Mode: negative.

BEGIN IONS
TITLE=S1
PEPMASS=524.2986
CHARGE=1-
152.9954 999 C3H6O5P-
437.2663 491 C21H42O7P- loss of C3H5NO2
78.9589 119 O3P-
171.0061 42 C3H8O6P-
END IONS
C24H48NO9P, seen as [M-H]-: LPS 18:0. Class: lysophosphatidylserine. tR 5.3 min. Energy setting: 30.

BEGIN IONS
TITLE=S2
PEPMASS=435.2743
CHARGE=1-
389.2684 999 C24H37O4- loss of CH2O2
152.9955 85
393.3110 51
END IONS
Composition C25H39O6-; not identified further. Likely class: Steroids and steroid derivatives. Confidence 0.98. tR 5.2 min. Energy setting: 30.

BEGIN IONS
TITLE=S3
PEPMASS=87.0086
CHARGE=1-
87.0086 999 precursor
43.0188 78 C2H3O- loss of CO2
41.0032 20 C2HO- loss of CH2O2
44.0141 18
END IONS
Composition C3H3O3-; not identified further. Possibly formed in the source. Confidence 1.00. tR 5.3 min. Energy setting: 30.

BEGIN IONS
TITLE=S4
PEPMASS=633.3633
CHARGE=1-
193.0347 999 C6H9O7-
113.0241 399 C5H5O3-
457.3311 315 C29H45O4- loss of C6H8O6
72.9930 175 C2HO3-
131.0347 170 C5H7O4-
103.0034 156 C3H3O4-
89.0242 107 C3H5O3-
175.0244 101 C6H7O6-
101.0242 85 C4H5O3-
85.0293 75 C4H5O2-
71.0137 66 C3H3O2-
73.0293 44 C3H5O2-
157.0138 43 C6H5O5-
END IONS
Ion C35H53O10-, likely [M-H]- of C35H54O10; structure open. Confidence 0.89. tR 5.4 min. Energy setting: 30.

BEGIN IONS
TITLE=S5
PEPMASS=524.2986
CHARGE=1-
152.9955 999 C3H6O5P-
437.2662 473 C21H42O7P- loss of C3H5NO2
78.9589 106 O3P-
END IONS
LPS 18:0, C24H48NO9P, [M-H]- (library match). tR 5.2 min. Energy setting: 30.

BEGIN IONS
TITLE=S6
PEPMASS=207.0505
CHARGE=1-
161.0453 999 C6H9O5- loss of CH2O2
127.8692 346
73.0296 315 C3H5O2- loss of C4H6O5
125.8732 240
79.9574 238
168.0158 183
163.8466 156
133.0504 146 C5H9O4- loss of C2H2O3
162.8393 143
89.0243 130 C3H5O3- loss of C4H6O4
59.0139 121 C2H3O2- loss of C5H8O5
END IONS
Composition C7H11O7-; not identified further. Confidence 0.99. tR 5.4 min. Energy setting: 30.

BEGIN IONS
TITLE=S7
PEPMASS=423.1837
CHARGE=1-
79.9573 999
80.9650 868 HO3S-
423.1846 838 precursor
233.1544 413 C15H21O2- loss of C7H10O4S
63.9624 382
343.2267 369 C22H31O3- loss of SO3
313.1121 280
281.2257 259
96.9602 212 HO4S-
78.9588 209
201.1637 206 C15H21-
245.1541 188 C16H21O2- loss of C6H10O4S
269.1219 170 C14H21O3S- loss of C8H10O3
325.2168 158 C22H29O2- loss of H2O4S
END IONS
Ion C22H31O6S-, likely [M-H]- of C22H32O6S; structure open. Confidence 0.98. tR 5.2 min. Energy setting: 30.

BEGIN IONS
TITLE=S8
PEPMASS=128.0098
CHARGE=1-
128.0099 999 precursor
41.9985 463 CNO- loss of C2H2N2O2
84.9385 178
85.0041 131 C2HN2O2- loss of HNCO
85.0292 56
END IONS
Composition C3H2N3O3-; not identified further. Confidence 1.00. tR 5.4 min. Energy setting: 30.

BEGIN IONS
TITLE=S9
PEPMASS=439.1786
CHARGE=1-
96.9599 999 HO4S-
439.1775 481 precursor
79.9572 242
392.2872 112
359.2209 57 C22H31O4- loss of SO3
176.9859 53 C5H5O5S-
393.2903 47
191.0378 43 C7H11O4S-
END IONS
Ion C22H31O7S-, likely [M-H]- of C22H32O7S; structure open. Confidence 0.98. tR 5.2 min. Energy setting: 30.

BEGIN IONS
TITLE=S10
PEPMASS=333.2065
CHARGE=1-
167.1073 999 C10H15O2- loss of C10H14O2
97.0292 261 C5H5O2-
59.0137 152 C2H3O2-
253.0500 143
333.2089 130 precursor
155.0713 111 C8H11O3- loss of C12H18O
149.0970 102 C10H13O- loss of C10H16O3
166.0994 78
69.0347 77 C4H5O-
97.0657 71 C6H9O-
235.1337 66 C14H19O3- loss of C6H10O
233.1541 65 C15H21O2- loss of C5H8O2
271.2039 57
315.1950 49 C20H27O3- loss of H2O
END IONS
Ion C20H29O4-, likely [M-H]- of C20H30O4; structure open. Confidence 0.99. tR 5.2 min. Energy setting: 30.

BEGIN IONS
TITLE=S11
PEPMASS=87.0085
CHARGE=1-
87.0086 999 precursor
43.0188 64 C2H3O- loss of CO2
41.0032 20 C2HO- loss of CH2O2
43.0436 16
48.9263 15
END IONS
Composition C3H3O3-; not identified further. Possibly formed in the source. Confidence 1.00. tR 5.2 min. Energy setting: 30.

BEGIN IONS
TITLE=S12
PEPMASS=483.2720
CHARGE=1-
255.2324 999 C16H31O2-
483.2722 493 precursor
152.9955 132 C3H6O5P-
227.0319 68 C6H12O7P-
END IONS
[M-H]- of LPG 16:0, C22H45O9P (rule-based lipid annotation). tR 5.2 min. Energy setting: 30.

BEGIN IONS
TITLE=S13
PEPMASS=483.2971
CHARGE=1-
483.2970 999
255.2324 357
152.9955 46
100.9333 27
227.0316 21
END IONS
No confident match or formula. tR 5.4 min. Energy setting: 30.

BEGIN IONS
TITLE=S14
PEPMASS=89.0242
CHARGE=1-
89.0242 999 precursor
43.0188 142 C2H3O- loss of CH2O2
59.0137 29 C2H3O2- loss of CH2O
41.0033 17 C2HO- loss of CH4O2
71.0139 13 C3H3O2- loss of H2O
END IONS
Composition C3H5O3-; not identified further. Confidence 1.00. tR 5.2 min. Energy setting: 30.

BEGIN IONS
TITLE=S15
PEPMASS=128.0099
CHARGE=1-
128.0099 999 precursor
41.9985 455 CNO- loss of C2H2N2O2
84.9386 204
85.0042 131 C2HN2O2- loss of HNCO
85.0293 46
44.9981 23 CHO2- loss of C2HN3O
END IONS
Composition C3H2N3O3-; not identified further. Confidence 1.00. tR 5.2 min. Energy setting: 30.

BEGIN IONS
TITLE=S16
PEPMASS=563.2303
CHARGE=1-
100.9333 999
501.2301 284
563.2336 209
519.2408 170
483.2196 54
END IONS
Unassigned. tR 5.2 min. Energy setting: 30.

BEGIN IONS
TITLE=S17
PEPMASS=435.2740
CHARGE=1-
389.2684 999 C24H37O4- loss of CH2O2
393.3110 208
173.1040 160
131.0823 58
END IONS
Composition C25H39O6-; not identified further. Confidence 0.99. tR 5.2 min. Energy setting: 30.

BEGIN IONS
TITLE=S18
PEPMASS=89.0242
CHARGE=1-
89.0242 999 precursor
43.0189 131 C2H3O- loss of CH2O2
59.0137 24 C2H3O2- loss of CH2O
41.0033 18 C2HO- loss of CH4O2
71.0139 11 C3H3O2- loss of H2O
87.0088 6
END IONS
Composition C3H5O3-; not identified further. Possibly formed in the source. Confidence 1.00. tR 5.2 min. Energy setting: 30.

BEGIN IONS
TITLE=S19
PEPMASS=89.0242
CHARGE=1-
89.0242 999 precursor
43.0189 148 C2H3O- loss of CH2O2
59.0138 30 C2H3O2- loss of CH2O
41.0033 17 C2HO- loss of CH4O2
71.0136 12 C3H3O2- loss of H2O
END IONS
Composition C3H5O3-; not identified further. Possibly formed in the source. Confidence 1.00. tR 5.3 min. Energy setting: 30.

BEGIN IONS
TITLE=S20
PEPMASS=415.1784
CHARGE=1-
96.9599 999 HO4S-
415.1782 775 precursor
79.9572 137
335.2212 96 C20H31O4- loss of SO3
235.1335 71 C14H19O3- loss of C6H12O4S
193.0537 60 C7H13O4S-
317.2120 48 C20H29O3- loss of H2O4S
315.0902 40 C14H19O6S- loss of C6H12O
END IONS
Ion C20H31O7S-, likely [M-H]- of C20H32O7S; structure open. Confidence 0.98. tR 5.2 min. Energy setting: 30.

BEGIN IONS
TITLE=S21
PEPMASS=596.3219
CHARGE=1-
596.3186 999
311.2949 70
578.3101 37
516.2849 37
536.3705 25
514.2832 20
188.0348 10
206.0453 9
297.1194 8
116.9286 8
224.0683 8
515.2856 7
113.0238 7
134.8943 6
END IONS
No confident match or formula. tR 5.2 min. Energy setting: 30.

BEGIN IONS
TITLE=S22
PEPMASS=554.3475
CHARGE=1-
554.3486 999 precursor
164.0713 93 C9H10NO2-
463.1969 22
494.3599 22
406.2955 21 C24H40NO4- loss of C9H8O2
509.2085 18
116.9290 13
124.0077 10
388.2882 7
447.2151 7
147.0449 6 C9H7O2-
100.9337 6
96.9598 6
END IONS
Composition C33H48NO6-; not identified further. Confidence 1.00. tR 5.2 min. Energy setting: 30.

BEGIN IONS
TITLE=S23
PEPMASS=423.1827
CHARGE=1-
79.9572 999
423.1838 968 precursor
80.9650 837 HO3S-
233.1541 483 C15H21O2- loss of C7H10O4S
63.9623 438
343.2270 392 C22H31O3- loss of SO3
313.1109 365 C15H21O5S- loss of C7H10O
96.9599 292 HO4S-
281.2268 274 C21H29- loss of CH2O6S
385.2212 265
201.1640 201 C15H21-
245.1546 169 C16H21O2- loss of C6H10O4S
127.0761 166 C7H11O2-
295.1012 153 C15H19O4S- loss of C7H12O2
END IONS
Ion C22H31O6S-, likely [M-H]- of C22H32O6S; structure open. Confidence 0.98. tR 5.1 min. Energy setting: 30.

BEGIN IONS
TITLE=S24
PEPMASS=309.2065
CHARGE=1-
197.1178 999 C11H17O3- loss of C7H12O
111.0813 249 C7H11O- loss of C11H18O3
291.1959 234 C18H27O3- loss of H2O
309.2057 201 precursor
211.1335 159 C12H19O3- loss of C6H10O
263.2010 67 C17H27O2- loss of CH2O2
171.1023 45 C9H15O3- loss of C9H14O
199.1338 42 C11H19O3- loss of C7H10O
END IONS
Composition C18H29O4-; not identified further. Confidence 1.00. tR 5.2 min. Energy setting: 30.

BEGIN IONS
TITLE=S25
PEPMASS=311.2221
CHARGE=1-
311.2219 999 precursor
293.2114 473 C18H29O3- loss of H2O
211.1335 333 C12H19O3- loss of C6H12O
197.1178 100 C11H17O3- loss of C7H14O
171.1023 93 C9H15O3- loss of C9H16O
129.0919 93 C7H13O2- loss of C11H18O2
181.1231 66 C11H17O2- loss of C7H14O2
193.1229 65 C12H17O2- loss of C6H14O2
199.1340 46 C11H19O3- loss of C7H12O
275.2007 40 C18H27O2- loss of 2 H2O
139.1125 37 C9H15O- loss of C9H16O3
183.1386 32 C11H19O2- loss of C7H12O2
113.0970 23 C7H13O- loss of C11H18O3
END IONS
Composition C18H31O4-; not identified further. Confidence 1.00. tR 5.2 min. Energy setting: 30.

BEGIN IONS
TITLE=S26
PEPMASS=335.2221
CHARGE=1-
193.1233 999 C12H17O2- loss of C8H14O2
335.2240 940 precursor
167.1071 903 C10H15O2- loss of C10H16O2
317.2112 510 C20H29O3- loss of H2O
113.0971 508 C7H13O-
255.2115 402 C19H27- loss of CH4O4
173.1334 370 C13H17- loss of C7H14O4
59.0137 352 C2H3O2-
273.2234 249
145.0508 228 C6H9O4- loss of C14H22
235.1337 218 C14H19O3- loss of C6H12O
191.1439 177 C13H19O- loss of C7H12O3
149.1339 177 C11H17- loss of C9H14O4
69.0343 145 C4H5O-
END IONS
Composition C20H31O4-; not identified further. Likely class: Fatty Acyls. Confidence 1.00. tR 5.3 min. Energy setting: 30.

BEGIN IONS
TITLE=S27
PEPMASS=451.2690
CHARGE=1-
405.2635 999 C24H37O5- loss of CH2O2
423.2734 89 C24H39O6- loss of CO
406.2658 55
78.9591 40
END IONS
Composition C25H39O7-; not identified further. Likely class: Steroids and steroid derivatives. Confidence 1.00. tR 5.1 min. Energy setting: 30.

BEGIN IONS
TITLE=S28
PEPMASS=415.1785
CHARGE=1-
96.9599 999 HO4S-
415.1779 905 precursor
79.9573 147
335.2212 143 C20H31O4- loss of SO3
235.1348 80
193.0536 73 C7H13O4S-
279.2339 64
315.0904 47 C14H19O6S- loss of C6H12O
END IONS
Ion C20H31O7S-, likely [M-H]- of C20H32O7S; structure open. Confidence 0.98. tR 5.3 min. Energy setting: 30.

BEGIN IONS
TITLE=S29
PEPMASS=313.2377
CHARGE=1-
313.2375 999 precursor
295.2265 42 C18H31O3- loss of H2O
171.1029 11 C9H15O3- loss of C9H18O
155.1069 8 C9H15O2- loss of C9H18O2
183.1391 6 C11H19O2- loss of C7H14O2
END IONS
Ion C18H33O4-, likely [M-H]- of C18H34O4; structure open. Likely class: Fatty Acyls. Confidence 0.96. tR 5.2 min. Energy setting: 30.

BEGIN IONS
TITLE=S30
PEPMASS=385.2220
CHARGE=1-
75.0086 999 C2H3O3-
85.0293 795 C4H5O2-
113.0242 467 C5H5O3-
86.0327 232
114.0276 212
77.0128 171
76.0120 163
57.0345 115 C3H5O-
115.0286 107
71.0137 100 C3H3O2-
87.0336 91
369.2183 85
95.0136 84 C5H3O2-
327.2064 82
END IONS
Ion C20H33O7-, likely [M-H]- of C20H34O7; structure open. Confidence 0.94. tR 5.1 min. Energy setting: 30.

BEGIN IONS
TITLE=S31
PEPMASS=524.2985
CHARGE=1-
152.9954 999 C3H6O5P-
437.2662 493 C21H42O7P- loss of C3H5NO2
78.9589 119 O3P-
END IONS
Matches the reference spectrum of LPS 18:0: C24H48NO9P, ion [M-H]-. Branching and the place of the chain on the backbone are not determined. Belongs to lysophosphatidylserine. tR 5.3 min. Energy setting: 30.

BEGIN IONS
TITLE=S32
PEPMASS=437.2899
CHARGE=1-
391.2836 999 C24H39O4- loss of CH2O2
152.9955 212
392.2869 42
END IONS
Composition C25H41O6-; not identified further. Likely class: Steroids and steroid derivatives. Confidence 1.00. tR 5.2 min. Energy setting: 30.

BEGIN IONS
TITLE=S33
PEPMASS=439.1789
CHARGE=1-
96.9599 999 HO4S-
439.1773 532 precursor
79.9572 360
191.0379 93 C7H11O4S-
359.2219 84 C22H31O4- loss of SO3
396.3298 76
261.1492 52 C16H21O3- loss of C6H10O4S
152.9959 46
341.1052 46 C16H21O6S- loss of C6H10O
173.1031 44
END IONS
Ion C22H31O7S-, likely [M-H]- of C22H32O7S; structure open. Confidence 0.97. tR 5.3 min. Energy setting: 30.

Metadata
Organism: Mus musculus
Acquired on: Thermo Orbitrap Exploris 120
Preparation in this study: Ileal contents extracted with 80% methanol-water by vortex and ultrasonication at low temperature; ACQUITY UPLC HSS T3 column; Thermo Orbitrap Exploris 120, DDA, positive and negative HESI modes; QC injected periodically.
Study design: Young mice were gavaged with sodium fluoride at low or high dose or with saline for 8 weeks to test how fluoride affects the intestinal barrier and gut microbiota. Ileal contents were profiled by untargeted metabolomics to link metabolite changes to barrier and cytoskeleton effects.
Treatment: sodium fluoride (gavage)
Strain: C57BL/6J
Dose: 24 mg/kg
Time: 8 weeks
Extract: 80% methanol-water
Material: ileal contents
Study: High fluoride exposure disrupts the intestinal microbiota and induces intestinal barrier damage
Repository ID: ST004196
